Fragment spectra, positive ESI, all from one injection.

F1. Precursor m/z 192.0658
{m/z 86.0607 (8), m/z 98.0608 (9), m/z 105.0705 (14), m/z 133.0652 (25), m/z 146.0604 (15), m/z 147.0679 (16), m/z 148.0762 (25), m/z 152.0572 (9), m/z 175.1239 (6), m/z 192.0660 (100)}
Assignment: Composition C10H10NO3+; not identified further. (p = 1.00). Elutes at 4.4 min.
Fragment ions: 192.0660 = precursor; 148.0762 = C9H10NO+ (loss of CO2); 147.0679 = C9H9NO+•; 146.0604 = C9H8NO+ (loss of CH2O2); 133.0652 = C9H9O+ (loss of CHNO2); 105.0705 = C8H9+ (loss of C2HNO3)

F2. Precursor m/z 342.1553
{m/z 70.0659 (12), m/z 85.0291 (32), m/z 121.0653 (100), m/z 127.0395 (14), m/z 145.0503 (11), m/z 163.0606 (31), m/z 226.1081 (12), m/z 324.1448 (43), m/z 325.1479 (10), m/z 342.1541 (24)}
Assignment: Composition C16H24NO7+; not identified further. (p = 0.99). Elutes at 4.4 min.
Fragment ions: 342.1541 = precursor; 226.1081 = C11H16NO4+; 163.0606 = C6H11O5+; 145.0503 = C6H9O4+; 127.0395 = C6H7O3+; 121.0653 = C8H9O+; 85.0291 = C4H5O2+; 70.0659 = C4H8N+
Chance of each structure for C16H23NO7 [M+H]+: CC(=O)NCCc1ccc(OC2OC(CO)C(O)C(O)C2O)cc1, p=7%; O=C(CC1OC(CO)C(O)C(O)C1O)NCCc1ccc(O)cc1 (in silico), p=6%; other, p=87%

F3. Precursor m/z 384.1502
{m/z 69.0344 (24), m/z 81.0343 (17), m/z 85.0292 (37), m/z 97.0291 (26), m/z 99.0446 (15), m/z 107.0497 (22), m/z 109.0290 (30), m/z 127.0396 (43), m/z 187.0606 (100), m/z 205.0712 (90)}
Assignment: C14H26NO11+; most likely C14H22O11 as [M+NH4]+. No structure assigned. (p = 0.95). Elutes at 4.4 min.
Fragment ions: 205.0712 = C8H13O6+; 187.0606 = C8H11O5+; 127.0396 = C6H7O3+; 109.0290 = C6H5O2+; 107.0497 = C7H7O+; 99.0446 = C5H7O2+; 97.0291 = C5H5O2+; 85.0292 = C4H5O2+; 81.0343 = C5H5O+; 69.0344 = C4H5O+

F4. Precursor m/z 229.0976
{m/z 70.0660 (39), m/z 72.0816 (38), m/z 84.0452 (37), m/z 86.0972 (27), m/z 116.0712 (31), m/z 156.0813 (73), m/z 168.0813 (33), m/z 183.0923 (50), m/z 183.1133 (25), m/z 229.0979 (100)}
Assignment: C13H13N2O2+; most likely C13H12N2O2 as [M+H]+. No structure assigned. (p = 0.92). Elutes at 4.5 min.
Fragment ions: 229.0979 = precursor; 183.0923 = C12H11N2+ (loss of CH2O2); 168.0813 = C12H10N+ (loss of CH3NO2); 156.0813 = C11H10N+ (loss of C2H3NO2); 84.0452 = C4H6NO+; 70.0660 = C4H8N+
Chance of each structure for C13H12N2O2 [M+H]+: CC1=NC(C(=O)O)Cc2c1[nH]c1ccccc21, p=22%; 1,2,3,4-tetrahydroazepino[4,5-b]indole-2-carboxylic acid, O=C(O)C1CC2=c3ccccc3=NC2=CCN1, p=11%; 1,2,5,6-tetrahydroazepino[4,5-b]indole-5-carboxylic acid, O=C(O)C1C=NCCc2c1[nH]c1ccccc21, p=4%; other, p=63%

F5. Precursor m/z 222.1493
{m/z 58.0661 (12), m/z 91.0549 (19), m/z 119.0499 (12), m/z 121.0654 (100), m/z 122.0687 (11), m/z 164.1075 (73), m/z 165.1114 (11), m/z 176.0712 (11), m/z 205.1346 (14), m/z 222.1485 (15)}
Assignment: Composition C13H20NO2+; not identified further. Likely class: Phenols. (p = 1.00). Elutes at 4.5 min.
Fragment ions: 222.1485 = precursor; 164.1075 = C10H14NO+ (loss of C3H6O); 121.0654 = C8H9O+; 119.0499 = C8H7O+; 91.0549 = C7H7+; 58.0661 = C3H8N+

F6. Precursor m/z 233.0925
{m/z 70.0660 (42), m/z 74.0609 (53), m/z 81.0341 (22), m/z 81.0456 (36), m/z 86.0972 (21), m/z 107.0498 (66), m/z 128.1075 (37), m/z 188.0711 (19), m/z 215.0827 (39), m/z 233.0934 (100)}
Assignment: Composition C12H13N2O3+; not identified further. (p = 0.99). Elutes at 4.5 min.
Fragment ions: 233.0934 = precursor; 215.0827 = C12H11N2O2+ (loss of H2O); 188.0711 = C11H10NO2+ (loss of CH3NO); 107.0498 = C7H7O+; 81.0456 = C4H5N2+; 81.0341 = C5H5O+; 74.0609 = C3H8NO+; 70.0660 = C4H8N+

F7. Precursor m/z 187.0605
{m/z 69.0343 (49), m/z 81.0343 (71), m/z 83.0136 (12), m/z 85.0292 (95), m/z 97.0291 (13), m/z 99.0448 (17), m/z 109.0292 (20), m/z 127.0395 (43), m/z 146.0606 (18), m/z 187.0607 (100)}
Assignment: Composition C8H11O5+; not identified further. (p = 1.00). Elutes at 4.5 min.
Fragment ions: 187.0607 = precursor; 127.0395 = C6H7O3+ (loss of C2H4O2); 109.0292 = C6H5O2+ (loss of C2H6O3); 99.0448 = C5H7O2+ (loss of C3H4O3); 97.0291 = C5H5O2+ (loss of C3H6O3); 85.0292 = C4H5O2+; 83.0136 = C4H3O2+; 81.0343 = C5H5O+; 69.0343 = C4H5O+
Chance of each structure: CC(=O)OC1C2OCC(O2)C(O)C1O as [M+H-H2O]+, p=15%; CC(=O)OC1C(O)C2COC(O2)C1O as [M+H-H2O]+, p=12%; CC(=O)OC1C2OCC(O2)C2OC21 as [M+H]+, p=3%; other, p=70%

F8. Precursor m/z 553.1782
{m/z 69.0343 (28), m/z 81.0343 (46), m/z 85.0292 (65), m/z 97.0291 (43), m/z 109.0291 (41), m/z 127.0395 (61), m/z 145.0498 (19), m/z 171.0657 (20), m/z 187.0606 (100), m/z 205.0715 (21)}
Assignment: Composition C22H33O16+; not identified further. (p = 0.97). Elutes at 4.6 min.
Fragment ions: 205.0715 = C8H13O6+; 187.0606 = C8H11O5+; 171.0657 = C8H11O4+; 145.0498 = C6H9O4+; 127.0395 = C6H7O3+; 109.0291 = C6H5O2+; 97.0291 = C5H5O2+; 85.0292 = C4H5O2+; 81.0343 = C5H5O+; 69.0343 = C4H5O+

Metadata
Sample origin: Cyrtopodium glutiniferum
Mass spectrometer: Q Exactive Plus
Preparation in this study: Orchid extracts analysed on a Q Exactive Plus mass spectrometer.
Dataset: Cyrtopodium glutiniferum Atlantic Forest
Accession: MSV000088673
